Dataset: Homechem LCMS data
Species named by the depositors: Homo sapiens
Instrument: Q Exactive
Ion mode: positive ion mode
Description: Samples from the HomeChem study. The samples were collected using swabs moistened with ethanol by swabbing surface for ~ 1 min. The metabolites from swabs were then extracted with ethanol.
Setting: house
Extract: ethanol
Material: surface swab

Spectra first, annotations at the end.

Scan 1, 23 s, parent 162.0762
top (over 60%): 162.075 [C6H12NO4+ precursor]. high (25 to 60%): 144.065 [C6H10NO3+], 118.065, 116.107, 114.055 [C5H8NO2+], 102.055 [C4H8NO2+], 86.096, 84.044 [C4H6NO+]. mid (5 to 25%): 126.055 [C6H8NO2+], 120.081, 98.060 [C5H8NO+], 97.028 [C5H5O2+], 88.076 [C4H10NO+], 85.028 [C4H5O2+].
Scan 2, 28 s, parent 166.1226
top (over 60%): 166.123 [C10H16NO+ precursor]. mid (5 to 25%): 122.096 [C8H12N+]. low (up to 5%): 148.112 [C10H14N+], 148.075, 138.091 [C8H12NO+], 138.055, 122.060 [C7H8NO+], 120.081 [C8H10N+], 107.073.
Scan 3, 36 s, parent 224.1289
top (over 60%): 224.128 [C12H18NO3+ precursor], 164.107 [C10H14NO+]. mid (5 to 25%): 120.081 [C8H10N+]. low (up to 5%): 206.154, 206.118 [C12H16NO2+], 180.102, 165.114.
Scan 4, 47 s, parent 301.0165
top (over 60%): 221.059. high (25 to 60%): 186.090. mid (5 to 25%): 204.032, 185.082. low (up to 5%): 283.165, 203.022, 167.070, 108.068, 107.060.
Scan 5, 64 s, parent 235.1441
top (over 60%): 235.145 [C13H19N2O2+ precursor], 178.086 [C10H12NO2+], 114.055 [C5H8NO2+]. mid (5 to 25%): 217.135, 217.103, 189.110, 175.112 [C12H15O+], 160.076 [C10H10NO+], 154.086 [C8H12NO2+], 134.096 [C9H12N+], 132.081 [C9H10N+], 122.096 [C8H12N+], 96.044 [C5H6NO+]. low (up to 5%): 95.049 [C6H7O+].
Scan 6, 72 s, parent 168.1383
top (over 60%): 168.138 [C10H18NO+ precursor]. mid (5 to 25%): 150.090, 122.096 [C8H12N+], 110.060 [C6H8NO+], 109.101 [C8H13+], 108.081 [C7H10N+], 107.085 [C8H11+], 81.070 [C6H9+]. low (up to 5%): 150.128 [C10H16N+], 126.091 [C7H12NO+], 110.068, 108.089, 94.065 [C6H8N+], 86.060 [C4H8NO+].
Scan 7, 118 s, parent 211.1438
top (over 60%): 211.144 [C11H19N2O2+ precursor], 193.134 [C11H17N2O+]. high (25 to 60%): 99.044 [C5H7O2+]. mid (5 to 25%): 169.122 [C10H17O2+], 165.139 [C10H17N2+], 109.065 [C7H9O+], 95.049 [C6H7O+]. low (up to 5%): 153.091, 151.112, 135.080 [C9H11O+], 133.101, 95.060, 93.070, 81.045.
Scan 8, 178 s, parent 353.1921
top (over 60%): 353.193 [C14H29N2O8+ precursor]. mid (5 to 25%): 335.235, 335.180, 307.152, 295.149 [C11H23N2O7+], 99.044 [C5H7O2+], 88.039 [C3H6NO2+]. low (up to 5%): 125.096, 123.080 [C8H11O+], 113.059 [C6H9O2+], 109.065 [C7H9O+], 99.080 [C6H11O+], 83.049 [C5H7O+], 81.070 [C6H9+].
Scan 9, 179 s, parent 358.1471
top (over 60%): 358.147 [C14H25NNaO8+ precursor]. high (25 to 60%): 271.115 [C11H20NaO6+], 157.047 [C5H10NaO4+]. mid (5 to 25%): 224.089 [C9H15NNaO4+], 202.107 [C9H16NO4+], 198.073 [C7H13NNaO4+], 141.091 [C8H13O2+], 99.044 [C5H7O2+]. low (up to 5%): 305.139, 297.131 [C13H22NaO6+], 261.041, 195.101, 183.062 [C7H12NaO4+], 153.091.
Scan 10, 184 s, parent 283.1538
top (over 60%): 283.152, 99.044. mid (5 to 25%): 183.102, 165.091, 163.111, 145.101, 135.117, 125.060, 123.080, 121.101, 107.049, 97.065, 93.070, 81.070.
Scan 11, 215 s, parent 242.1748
top (over 60%): 118.050 [C4H8NO3+]. high (25 to 60%): 242.175 [C13H24NO3+ precursor], 180.138 [C11H18NO+], 137.132 [C10H17+]. mid (5 to 25%): 123.116 [C9H15+], 95.085 [C7H11+], 81.070 [C6H9+]. low (up to 5%): 224.164, 152.143, 136.060, 135.117, 106.050, 88.039.
Scan 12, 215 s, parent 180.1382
top (over 60%): 180.138 [C11H18NO+ precursor]. high (25 to 60%): 152.070, 106.065 [C7H8N+]. mid (5 to 25%): 137.132 [C10H17+], 135.117 [C10H15+], 124.076 [C7H10NO+], 123.117 [C9H15+], 97.991, 95.085 [C7H11+], 81.070 [C6H9+]. low (up to 5%): 175.027, 134.096 [C9H12N+], 116.002, 110.060 [C6H8NO+].

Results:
1 (162.0762): Composition C6H12NO4+; not identified further.
Structure candidates, most likely first: 0.08 3-amino-3-deoxy-glucopyranose, NC1C(O)C(O)OC(CO)C1O as [M+H-H2O]+; 0.05 Glucosamine, NC1C(O)OC(CO)C(O)C1O as [M+H-H2O]+; 0.03 2-amino-6,8-dioxabicyclo[3.2.1]octane-3,4-diol, NC1C2COC(O2)C(O)C1O as [M+H]+; 0.84 other
2 (166.1226): Composition C10H16NO+; not identified further.
3 (224.1289): Composition C12H18NO3+; not identified further.
4 (301.0165): Unknown.
5 (235.1441): Best ion formula, uncertain: C13H19N2O2+.
6 (168.1383): Composition C10H18NO+; not identified further.
7 (211.1438): Likely formula C11H18N2O2 ([M+H]+, ion C11H19N2O2+).
Structure candidates for C11H18N2O2 [M+H]+, most likely first: 0.49 8-(1H-imidazol-5-yl)octanoic acid, O=C(O)CCCCCCCc1cnc[nH]1; 0.51 other
8 (353.1921): Likely formula C14H25NO8 ([M+NH4]+, ion C14H29N2O8+). This ion alone may not settle the call.
9 (358.1471): Likely formula C14H25NO8 ([M+Na]+, ion C14H25NNaO8+).
10 (283.1538): Not annotated.
11 (242.1748): Composition C13H24NO3+; not identified further.
12 (180.1382): Composition C11H18NO+; not identified further.
